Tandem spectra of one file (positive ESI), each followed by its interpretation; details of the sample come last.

{"spectrum": "F1", "precursorMz": 380.2069, "charge": "1+", "mz_values": [81.0700, 93.0699, 105.0699, 107.0855, 129.0698, 131.0856, 143.0856, 145.1012, 155.0855, 169.1012, 181.1012, 183.1167, 195.1169, 237.1638, 265.1584, 283.1688, 311.1635, 329.1745], "intensity_values": [16, 17, 22, 18, 18, 21, 30, 26, 19, 19, 19, 16, 21, 23, 28, 100, 36, 32], "ion": ["C6H9+", "C7H9+", "C8H9+", "C8H11+", "C10H9+", "C10H11+", "C11H11+", "C11H13+", "C12H11+", "C13H13+", "C14H13+ (loss of C6H17NO6)", "C14H15+ (loss of C6H15NO6)", "C15H15+ (loss of C5H15NO6)", "C18H21+ (loss of C2H9NO6)", "C19H21O+ (loss of CH9NO5)", "C19H23O2+ (loss of CH7NO4)", "", ""]}
Result: Ion C20H30NO6+, likely [M+NH4]+ of C20H26O6; structure open. RT 212 s.

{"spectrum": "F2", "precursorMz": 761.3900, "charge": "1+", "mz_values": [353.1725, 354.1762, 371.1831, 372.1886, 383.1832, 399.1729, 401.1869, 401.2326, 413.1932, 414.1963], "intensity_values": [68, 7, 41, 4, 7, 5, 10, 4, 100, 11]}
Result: No confident match or formula. RT 213 s.

{"spectrum": "F3", "precursorMz": 426.2484, "charge": "1+", "mz_values": [125.0962, 143.0856, 145.1012, 157.1012, 169.1012, 183.1169, 209.1324, 211.1481, 239.1795, 249.1635, 251.1792, 267.1739, 285.1846, 287.1385, 295.1686, 313.1790, 314.1827, 331.1898], "intensity_values": [15, 30, 35, 9, 10, 19, 12, 11, 10, 15, 19, 27, 12, 24, 23, 100, 10, 11], "ion": ["C8H13O+", "C11H11+", "C11H13+", "C12H13+", "C13H13+", "C14H15+", "C16H17+", "C16H19+", "", "C19H21+ (loss of C3H15NO7)", "C19H23+ (loss of C3H13NO7)", "C19H23O+ (loss of C3H13NO6)", "C19H25O2+ (loss of C3H11NO5)", "", "C20H23O2+ (loss of C2H13NO5)", "C20H25O3+ (loss of C2H11NO4)", "", "C20H27O4+ (loss of C2H9NO3)"]}
Result: Ion C22H36NO7+, likely [M+NH4]+ of C22H32O7; structure open. RT 213 s.

{"spectrum": "F4", "precursorMz": 408.2377, "charge": "1+", "mz_values": [81.0700, 95.0855, 105.0699, 131.0855, 133.1012, 143.0856, 145.1012, 161.0962, 169.1011, 171.1168, 183.1169, 239.1793, 249.1635, 267.1739, 285.1844, 295.1684, 313.1789, 373.2010], "intensity_values": [35, 33, 36, 34, 53, 50, 46, 66, 27, 28, 50, 39, 30, 65, 32, 48, 100, 37], "ion": ["C6H9+", "C7H11+", "C8H9+", "C10H11+", "C10H13+", "C11H11+", "C11H13+", "C11H13O+", "C13H13+", "C13H15+", "C14H15+", "C18H23+ (loss of C4H11NO6)", "C19H21+ (loss of C3H13NO6)", "C19H23O+ (loss of C3H11NO5)", "C19H25O2+ (loss of C3H9NO4)", "C20H23O2+ (loss of C2H11NO4)", "C20H25O3+ (loss of C2H9NO3)", "C22H29O5+ (loss of H2O + NH3)"]}
Result: Ion C22H34NO6+, likely [M+NH4]+ of C22H30O6; structure open. RT 214 s.

{"spectrum": "F5", "precursorMz": 370.2011, "charge": "1+", "mz_values": [88.0393, 102.0549, 155.0855, 181.1012, 183.1168, 193.1011, 195.1169, 207.1168, 209.1323, 220.1247, 227.1069, 230.1175, 231.1248, 235.1481, 237.1637, 281.1532, 283.1689, 370.2016], "intensity_values": [4, 8, 2, 6, 2, 3, 4, 3, 2, 2, 4, 10, 3, 15, 7, 15, 7, 100], "ion": ["C3H6NO2+", "C4H8NO2+", "C12H11+", "C14H13+ (loss of C8H15NO4)", "C14H15+ (loss of C8H13NO4)", "C15H13+ (loss of C7H15NO4)", "C15H15+ (loss of C7H13NO4)", "C16H15+ (loss of C6H13NO4)", "C16H17+ (loss of C6H11NO4)", "C17H16+•", "C15H15O2+ (loss of C7H13NO2)", "C14H16NO2+ (loss of C8H12O2)", "C14H17NO2+•", "C18H19+ (loss of C4H9NO4)", "C18H21+ (loss of C4H7NO4)", "C19H21O2+ (loss of C3H7NO2)", "C19H23O2+ (loss of C3H5NO2)", "C22H28NO4+ precursor"]}
Result: Tentative composition C22H28NO4+. RT 215 s.

{"spectrum": "F6", "precursorMz": 424.2087, "charge": "1+", "mz_values": [58.0656, 81.0701, 95.0856, 105.0699, 107.0856, 109.1012, 131.0856, 143.0856, 145.1012, 173.0962, 183.1171, 267.1737, 283.1694, 311.1639, 348.1936, 349.1972, 392.1832, 424.2095], "intensity_values": [14, 5, 5, 6, 5, 6, 7, 6, 10, 5, 6, 5, 5, 6, 100, 11, 16, 31], "ion": ["C3H8N+", "C6H9+", "C7H11+", "C8H9+", "C8H11+", "C8H13+", "C10H11+", "C11H11+", "C11H13+", "C12H13O+", "C14H15+", "C19H23O+ (loss of C4H8NNaO4)", "C19H23O2+ (loss of C4H8NNaO3)", "C20H23O3+ (loss of C3H8NNaO2)", "C21H27NNaO2+ (loss of C2H4O3)", "", "C22H27NNaO4+ (loss of CH4O)", "C23H31NNaO5+ precursor"]}
Result: The ion is C23H31NNaO5+. RT 216 s.

{"spectrum": "F7", "precursorMz": 364.2115, "charge": "1+", "mz_values": [69.0702, 81.0700, 95.0855, 105.0699, 107.0855, 119.0856, 131.0856, 133.1012, 143.0856, 145.1013, 157.1013, 159.0805, 161.0962, 183.1171, 189.0910, 267.1743, 311.1635, 329.1746], "intensity_values": [45, 46, 47, 58, 40, 40, 83, 65, 63, 67, 37, 63, 100, 41, 38, 45, 81, 60], "ion": ["C5H9+", "C6H9+", "C7H11+", "C8H9+", "C8H11+", "C9H11+", "C10H11+", "C10H13+", "C11H11+", "C11H13+", "C12H13+", "C11H11O+", "C11H13O+", "C14H15+ (loss of C6H15NO5)", "C12H13O2+ (loss of C8H17NO3)", "C19H23O+ (loss of CH7NO4)", "C20H23O3+ (loss of 2 H2O + NH3)", "C20H25O4+ (loss of H2O + NH3)"]}
Result: Ion C20H30NO5+, likely [M+NH4]+ of C20H26O5; structure open. RT 217 s.

{"spectrum": "F8", "precursorMz": 372.2167, "charge": "1+", "mz_values": [184.1121, 188.0706, 189.0782, 190.0861, 230.1175, 231.1224, 232.1328, 372.2170], "intensity_values": [8, 11, 9, 6, 100, 11, 4, 39], "ion": ["C13H14N+ (loss of C9H16O4)", "C11H10NO2+ (loss of C11H20O2)", "", "C11H12NO2+ (loss of C11H18O2)", "C14H16NO2+ (loss of C8H14O2)", "", "C14H18NO2+ (loss of C8H12O2)", "C22H30NO4+ precursor"]}
Result: The ion is C22H30NO4+. RT 217 s.

{"spectrum": "F9", "precursorMz": 478.2578, "charge": "1+", "mz_values": [105.0699, 123.0439, 143.0856, 145.1012, 147.0439, 165.0548, 172.1120, 214.1227, 230.1176, 336.1591, 337.1638, 338.2129, 339.2155, 384.2168, 416.2432, 417.2444, 419.1832, 478.2621], "intensity_values": [13, 12, 14, 20, 11, 13, 22, 15, 13, 100, 16, 24, 11, 15, 19, 13, 29, 38], "ion": ["C8H9+", "C7H7O2+", "C11H11+", "C11H13+", "C9H7O2+", "C9H9O3+", "C12H14N+", "C14H16NO+", "C14H16NO2+", "C21H22NO3+ (loss of C8H14O2)", "", "C22H28NO2+ (loss of C7H8O3)", "", "C23H30NO4+ (loss of C6H6O)", "", "C28H33O3+ (loss of CH3NO2)", "C26H27O5+ (loss of C3H9N)", "C29H36NO5+ precursor"]}
Result: The ion is C29H36NO5+. RT 218 s.

{"spectrum": "F10", "precursorMz": 426.2246, "charge": "1+", "mz_values": [306.2188, 332.1981, 350.2094, 351.2128, 394.1992, 395.2020, 426.2255], "intensity_values": [9, 5, 52, 6, 100, 11, 45], "ion": ["C20H29NNa+ (loss of C3H4O5)", "C21H27NNaO+ (loss of C2H6O4)", "", "", "C22H29NNaO4+ (loss of CH4O)", "", "C23H33NNaO5+ precursor"]}
Result: Ion C23H33NNaO5+, likely [M+Na]+ of C23H33NO5; structure open. RT 218 s.

{"spectrum": "F11", "precursorMz": 295.1685, "charge": "1+", "mz_values": [81.0700, 105.0698, 131.0855, 133.1011, 135.0803, 143.0855, 145.1011, 161.0960, 171.0803, 173.0960, 183.1167, 193.1011, 207.1168, 235.1477, 249.1634, 267.1738, 277.1572, 295.1682], "intensity_values": [18, 27, 21, 61, 56, 16, 17, 43, 11, 11, 12, 13, 17, 11, 32, 39, 23, 100], "ion": ["C6H9+", "C8H9+ (loss of C12H14O2)", "C10H11+ (loss of C10H12O2)", "C10H13+ (loss of C10H10O2)", "C9H11O+ (loss of C11H12O)", "C11H11+ (loss of C9H12O2)", "C11H13+ (loss of C9H10O2)", "C11H13O+ (loss of C9H10O)", "C12H11O+ (loss of C8H12O)", "C12H13O+ (loss of C8H10O)", "C14H15+ (loss of C6H8O2)", "C15H13+ (loss of C5H10O2)", "C16H15+ (loss of C4H8O2)", "C18H19+ (loss of C2H4O2)", "C19H21+ (loss of CH2O2)", "C19H23O+ (loss of CO)", "C20H21O+ (loss of H2O)", "C20H23O2+ precursor"]}
Result: The ion is C20H23O2+. RT 220 s.

{"spectrum": "F12", "precursorMz": 359.1852, "charge": "1+", "mz_values": [81.0700, 93.0699, 105.0699, 121.0648, 131.0856, 143.0856, 195.1169, 216.1384, 217.1425, 235.1480, 241.1223, 253.1586, 263.1428, 281.1532, 299.1643, 309.1479, 327.1588, 328.1623], "intensity_values": [27, 10, 9, 11, 13, 10, 12, 25, 9, 19, 14, 21, 22, 34, 14, 37, 100, 11], "ion": ["C6H9+", "C7H9+", "C8H9+", "C8H9O+", "C10H11+", "C11H11+", "C15H15+ (loss of C6H12O5)", "", "", "C18H19+ (loss of C3H8O5)", "C16H17O2+ (loss of C5H10O3)", "C18H21O+ (loss of C3H6O4)", "C19H19O+ (loss of C2H8O4)", "C19H21O2+ (loss of C2H6O3)", "C19H23O3+ (loss of C2H4O2)", "C20H21O3+ (loss of CH6O2)", "C20H23O4+ (loss of CH4O)", ""]}
Result: The ion is C21H27O5+. RT 222 s.

{"spectrum": "F13", "precursorMz": 291.1949, "charge": "1+", "mz_values": [79.0544, 81.0700, 93.0699, 95.0855, 105.0699, 107.0856, 109.1012, 111.0805, 121.1012, 123.0804, 131.0857, 133.1012, 145.1013, 149.0962, 151.0754, 171.1169, 273.1846, 291.1949], "intensity_values": [26, 50, 33, 39, 12, 20, 22, 100, 20, 54, 12, 16, 13, 18, 38, 12, 29, 40], "ion": ["C6H7+", "C6H9+", "C7H9+ (loss of C11H18O3)", "C7H11+ (loss of C11H16O3)", "C8H9+ (loss of C10H18O3)", "C8H11+ (loss of C10H16O3)", "C8H13+ (loss of C10H14O3)", "C7H11O+ (loss of C11H16O2)", "C9H13+ (loss of C9H14O3)", "C8H11O+ (loss of C10H16O2)", "C10H11+ (loss of C8H16O3)", "C10H13+ (loss of C8H14O3)", "C11H13+ (loss of C7H14O3)", "C10H13O+ (loss of C8H14O2)", "C9H11O2+ (loss of C9H16O)", "C13H15+ (loss of C5H12O3)", "C18H25O2+ (loss of H2O)", "C18H27O3+ precursor"]}
Result: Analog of FA 18:4; mass difference +13.9793, +O -H2. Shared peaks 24, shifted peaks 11. Ion C18H27O3+, neutral C18H26O3. Treat the relationship as a lead only. RT 223 s.

{"spectrum": "F14", "precursorMz": 384.2169, "charge": "1+", "mz_values": [81.0699, 88.0757, 102.0549, 116.0705, 171.1039, 181.1010, 183.1167, 193.1011, 195.1167, 207.1168, 227.1066, 235.1480, 237.1636, 244.1329, 245.1399, 281.1529, 283.1686, 384.2169], "intensity_values": [3, 3, 4, 6, 2, 7, 2, 3, 4, 3, 5, 13, 7, 13, 4, 9, 7, 100], "ion": ["C6H9+", "C4H10NO+", "C4H8NO2+", "C5H10NO2+", "C12H13N+•", "C14H13+", "C14H15+", "C15H13+ (loss of C8H17NO4)", "C15H15+ (loss of C8H15NO4)", "C16H15+ (loss of C7H15NO4)", "C15H15O2+ (loss of C8H15NO2)", "C18H19+ (loss of C5H11NO4)", "C18H21+ (loss of C5H9NO4)", "C15H18NO2+ (loss of C8H12O2)", "C15H19NO2+•", "C19H21O2+ (loss of C4H9NO2)", "C19H23O2+ (loss of C4H7NO2)", "C23H30NO4+ precursor"]}
Result: Tentative composition C23H30NO4+. RT 224 s.

{"spectrum": "F15", "precursorMz": 553.2998, "charge": "1+", "mz_values": [67.0545, 81.0700, 85.0285, 95.0855, 105.0699, 117.0698, 119.0856, 131.0855, 141.0182, 145.1012, 169.1011, 183.1169, 201.1274, 201.1636, 243.2107, 267.2102, 285.2207, 377.2687], "intensity_values": [24, 35, 31, 26, 24, 29, 24, 58, 40, 37, 23, 31, 24, 36, 37, 49, 100, 74], "ion": ["C5H7+", "C6H9+", "C4H5O2+", "C7H11+", "C8H9+", "C9H9+", "C9H11+", "C10H11+", "C6H5O4+", "C11H13+", "C13H13+", "C14H15+", "C14H17O+", "C15H21+", "C18H27+", "C20H27+", "C20H29O+", "C23H37O4+ (loss of C6H8O6)"]}
Result: The ion is C29H45O10+. RT 225 s.

{"spectrum": "F16", "precursorMz": 145.1010, "charge": "1+", "mz_values": [59.0608, 62.9294, 67.0544, 81.0145, 84.9598, 85.0398, 90.0196, 91.0542, 105.0699, 115.0543, 117.0698, 121.9661, 122.0192, 128.0617, 129.0706, 130.0777, 143.0855, 145.1012], "intensity_values": [1, 2, 1, 2, 1, 1, 1, 5, 11, 1, 16, 8, 3, 1, 1, 9, 5, 100], "ion": ["", "", "C5H7+ (loss of C6H6)", "", "", "", "", "C7H7+ (loss of C4H6)", "C8H9+ (loss of C3H4)", "C9H7+ (loss of C2H6)", "C9H9+ (loss of C2H4)", "", "", "", "C10H9+ (loss of CH4)", "C10H10+•", "", "C11H13+ precursor"]}
Result: The ion is C11H13+. RT 227 s.

{"spectrum": "F17", "precursorMz": 379.2113, "charge": "1+", "mz_values": [69.0702, 123.0804, 125.0961, 131.0856, 143.0855, 145.1012, 159.0805, 163.0754, 177.0911, 187.0754, 205.0859, 255.1740, 265.1583, 283.1688, 293.1531, 311.1634, 329.1744, 343.1906], "intensity_values": [16, 13, 12, 18, 19, 15, 13, 21, 15, 19, 30, 14, 23, 30, 25, 51, 44, 100], "ion": ["C5H9+", "C8H11O+", "C8H13O+", "C10H11+", "C11H11+", "C11H13+", "C11H11O+", "C10H11O2+", "C11H13O2+", "C12H11O2+ (loss of C9H20O4)", "C12H13O3+ (loss of C9H18O3)", "C18H23O+ (loss of C3H8O5)", "C19H21O+ (loss of C2H10O5)", "C19H23O2+ (loss of C2H8O4)", "C20H21O2+ (loss of CH10O4)", "C20H23O3+ (loss of CH8O3)", "C20H25O4+ (loss of CH6O2)", "C21H27O4+ (loss of 2 H2O)"]}
Result: Ion C21H31O6+, likely [M+H]+ of C21H30O6; structure open. Class: Prenol lipids. RT 229 s.

{"spectrum": "F18", "precursorMz": 251.1787, "charge": "1+", "mz_values": [81.0700, 105.0699, 131.0855, 143.0856, 145.1012, 155.0855, 157.1012, 167.0855, 169.1012, 181.1011, 183.1168, 195.1168, 208.1247, 209.1324, 222.1403, 223.1481, 236.1557, 251.1793], "intensity_values": [3, 2, 3, 2, 3, 3, 3, 4, 4, 14, 7, 19, 3, 20, 4, 6, 4, 100], "ion": ["C6H9+ (loss of C13H14)", "C8H9+ (loss of C11H14)", "C10H11+ (loss of C9H12)", "C11H11+ (loss of C8H12)", "C11H13+ (loss of C8H10)", "C12H11+ (loss of C7H12)", "C12H13+ (loss of C7H10)", "C13H11+ (loss of C6H12)", "C13H13+ (loss of C6H10)", "C14H13+ (loss of C5H10)", "C14H15+ (loss of C5H8)", "C15H15+ (loss of C4H8)", "C16H16+•", "C16H17+ (loss of C3H6)", "C17H18+•", "C17H19+ (loss of C2H4)", "C18H20+•", "C19H23+ precursor"]}
Result: The ion is C19H23+. RT 231 s.

{"spectrum": "F19", "precursorMz": 455.2036, "charge": "1+", "mz_values": [195.1170, 213.0888, 395.1832, 396.1837, 411.2647, 455.2026], "intensity_values": [5, 5, 95, 10, 10, 100], "ion": ["C15H15+", "C12H14NaO2+", "C22H28NaO5+ (loss of C2H4O2)", "", "", "C24H32NaO7+ precursor"]}
Result: Ion C24H32NaO7+, likely [M+Na]+ of C24H32O7; structure open. RT 231 s.

{"spectrum": "F20", "precursorMz": 452.2640, "charge": "1+", "mz_values": [81.0700, 95.0855, 105.0699, 131.0855, 143.0855, 145.1011, 147.1167, 157.1012, 169.1011, 171.1168, 175.1117, 181.1011, 185.1324, 195.1168, 213.1274, 251.1792, 269.1895, 315.1951], "intensity_values": [40, 26, 32, 39, 38, 49, 27, 40, 29, 36, 31, 29, 41, 86, 32, 40, 33, 100], "ion": ["C6H9+", "C7H11+", "C8H9+", "C10H11+", "C11H11+", "C11H13+", "C11H15+", "C12H13+", "C13H13+", "C13H15+", "C12H15O+", "C14H13+", "C14H17+", "C15H15+", "C15H17O+", "", "C19H25O+ (loss of C5H13NO6)", "C20H27O3+ (loss of C4H11NO4)"]}
Result: Ion C24H38NO7+, likely [M+NH4]+ of C24H34O7; structure open. RT 232 s.

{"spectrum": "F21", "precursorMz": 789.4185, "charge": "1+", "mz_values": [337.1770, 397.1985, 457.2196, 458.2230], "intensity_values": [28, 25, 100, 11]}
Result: No annotation. RT 233 s.

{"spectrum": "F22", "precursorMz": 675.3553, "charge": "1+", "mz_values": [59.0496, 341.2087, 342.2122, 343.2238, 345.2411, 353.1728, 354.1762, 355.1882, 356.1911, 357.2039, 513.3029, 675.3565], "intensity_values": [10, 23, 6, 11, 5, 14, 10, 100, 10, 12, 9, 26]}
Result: Unassigned. RT 233 s.

{"spectrum": "F23", "precursorMz": 464.2276, "charge": "1+", "mz_values": [81.0701, 93.0698, 105.0700, 131.0854, 143.0857, 145.1014, 189.0905, 195.1168, 235.1481, 253.1586, 263.1431, 281.1535, 286.1791, 299.1644, 309.1485, 327.1590, 328.1618, 345.1700], "intensity_values": [18, 16, 17, 17, 21, 20, 18, 15, 38, 20, 29, 56, 18, 16, 21, 100, 14, 79], "ion": ["C6H9+", "C7H9+", "C8H9+", "C10H11+", "C11H11+", "C11H13+", "C12H13O2+", "C15H15+", "C18H19+", "C18H21O+", "", "C19H21O2+ (loss of C5H13NO6)", "C18H24NO2+ (loss of C6H10O6)", "C19H23O3+ (loss of C5H11NO5)", "", "C20H23O4+ (loss of C4H11NO4)", "", "C20H25O5+ (loss of C4H9NO3)"]}
Result: Ion C24H34NO8+, likely [M+NH4]+ of C24H30O8; structure open. RT 234 s.

{"spectrum": "F24", "precursorMz": 566.4051, "charge": "1+", "mz_values": [58.0656, 59.0734, 60.0812, 100.1120, 144.1019, 162.1125, 236.1492, 290.1593, 548.3947, 549.3979, 566.4053], "intensity_values": [17, 11, 4, 16, 12, 7, 28, 10, 100, 19, 18], "ion": ["C3H8N+", "", "C3H10N+", "C6H14N+", "C7H14NO2+", "C7H16NO3+", "C10H22NO5+", "C13H24NO6+", "C32H54NO6+ (loss of H2O)", "", "C32H56NO7+ precursor"]}
Result: Ion C32H56NO7+, likely [M+H]+ of C32H55NO7; structure open. RT 234 s.

{"spectrum": "F25", "precursorMz": 267.1738, "charge": "1+", "mz_values": [81.0700, 95.0855, 105.0699, 131.0856, 143.0855, 145.1012, 157.1012, 159.1168, 169.1011, 171.1168, 183.1168, 185.1323, 197.1326, 211.1480, 225.1635, 239.1794, 249.1644, 267.1743], "intensity_values": [17, 14, 16, 16, 17, 20, 23, 17, 23, 14, 30, 15, 21, 27, 14, 24, 17, 100], "ion": ["C6H9+ (loss of C13H14O)", "C7H11+ (loss of C12H12O)", "C8H9+ (loss of C11H14O)", "C10H11+ (loss of C9H12O)", "C11H11+ (loss of C8H12O)", "C11H13+ (loss of C8H10O)", "C12H13+ (loss of C7H10O)", "C12H15+ (loss of C7H8O)", "C13H13+ (loss of C6H10O)", "C13H15+ (loss of C6H8O)", "C14H15+ (loss of C5H8O)", "C14H17+ (loss of C5H6O)", "C15H17+ (loss of C4H6O)", "C16H19+ (loss of C3H4O)", "C17H21+ (loss of C2H2O)", "C18H23+ (loss of CO)", "C19H21+ (loss of H2O)", "C19H23O+ precursor"]}
Result: The ion is C19H23O+. RT 236 s.

{"spectrum": "F26", "precursorMz": 241.1945, "charge": "1+", "mz_values": [69.0702, 105.0699, 117.0698, 119.0855, 129.0697, 131.0855, 133.1011, 143.0855, 145.1012, 147.1168, 157.1013, 159.1169, 171.1168, 173.1324, 185.1325, 199.1481, 213.1638, 241.1951], "intensity_values": [5, 5, 9, 4, 7, 12, 5, 8, 11, 5, 12, 16, 30, 11, 17, 12, 6, 100], "ion": ["C5H9+ (loss of C13H16)", "C8H9+ (loss of C10H16)", "C9H9+ (loss of C9H16)", "C9H11+ (loss of C9H14)", "C10H9+ (loss of C8H16)", "C10H11+ (loss of C8H14)", "C10H13+ (loss of C8H12)", "C11H11+ (loss of C7H14)", "C11H13+ (loss of C7H12)", "C11H15+ (loss of C7H10)", "C12H13+ (loss of C6H12)", "C12H15+ (loss of C6H10)", "C13H15+ (loss of C5H10)", "C13H17+ (loss of C5H8)", "C14H17+ (loss of C4H8)", "C15H19+ (loss of C3H6)", "C16H21+ (loss of C2H4)", "C18H25+ precursor"]}
Result: The ion is C18H25+. RT 237 s.

{"spectrum": "F27", "precursorMz": 390.2272, "charge": "1+", "mz_values": [59.0608, 81.0700, 105.0699, 107.0855, 131.0855, 135.0803, 143.0855, 145.1011, 159.0805, 169.1011, 181.1011, 183.1167, 193.1011, 207.1168, 211.1117, 249.1635, 267.1738, 295.1685], "intensity_values": [25, 28, 25, 28, 59, 100, 39, 33, 30, 32, 25, 41, 28, 34, 25, 31, 30, 35], "ion": ["", "C6H9+", "C8H9+", "C8H11+", "C10H11+", "C9H11O+", "C11H11+", "C11H13+", "C11H11O+", "C13H13+", "C14H13+", "C14H15+", "C15H13+ (loss of C7H19NO5)", "C16H15+ (loss of C6H17NO5)", "C15H15O+ (loss of C7H17NO4)", "C19H21+ (loss of C3H11NO5)", "C19H23O+ (loss of C3H9NO4)", "C20H23O2+ (loss of C2H9NO3)"]}
Result: Ion C22H32NO5+, likely [M+NH4]+ of C22H28O5; structure open. RT 239 s.

{"spectrum": "F28", "precursorMz": 371.1614, "charge": "1+", "mz_values": [67.0546, 69.0702, 81.0699, 89.0597, 95.0855, 105.0697, 109.1012, 131.0852, 133.0859, 143.0858, 145.1011, 202.0859, 230.1172, 310.2156, 339.1940, 340.2299, 354.2429, 371.1626], "intensity_values": [5, 5, 9, 17, 10, 6, 23, 7, 9, 5, 6, 8, 12, 8, 11, 8, 7, 100], "ion": ["C5H7+", "C5H9+", "C6H9+", "", "C7H11+", "C8H9+", "C8H13+", "C10H11+", "", "C11H11+", "C11H13+", "", "", "", "", "", "", "C20H28KO4+ precursor"]}
Result: Ion C20H28KO4+, likely [M+K]+ of C20H28O4; structure open. RT 240 s.

{"spectrum": "F29", "precursorMz": 399.2128, "charge": "1+", "mz_values": [69.0691, 81.0687, 95.0841, 105.0684, 109.0997, 119.0840, 133.1011, 143.0857, 145.1010, 157.1013, 161.0963, 248.0921, 321.1821, 339.1931, 340.1961, 357.1953, 358.1989, 399.2111], "intensity_values": [5, 6, 5, 5, 18, 7, 5, 5, 5, 5, 7, 5, 6, 100, 10, 23, 5, 35], "ion": ["C5H9+", "", "", "", "", "", "C10H13+", "C11H11+", "C11H13+", "C12H13+", "C11H13O+", "", "C20H26NaO2+ (loss of C2H6O3)", "C20H28NaO3+ (loss of C2H4O2)", "", "", "", "C22H32NaO5+ precursor"]}
Result: Ion C22H32NaO5+, likely [M+Na]+ of C22H32O5; structure open. RT 240 s.

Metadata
Source given for the study: environmental samples
Acquired on: Q Exactive
Preparation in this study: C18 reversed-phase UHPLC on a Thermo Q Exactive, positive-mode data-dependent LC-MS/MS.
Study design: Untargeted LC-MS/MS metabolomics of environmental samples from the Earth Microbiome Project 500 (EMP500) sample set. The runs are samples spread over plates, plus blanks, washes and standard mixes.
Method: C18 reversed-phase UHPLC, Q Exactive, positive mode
Title: EMP 500 Metabolomics
Tags: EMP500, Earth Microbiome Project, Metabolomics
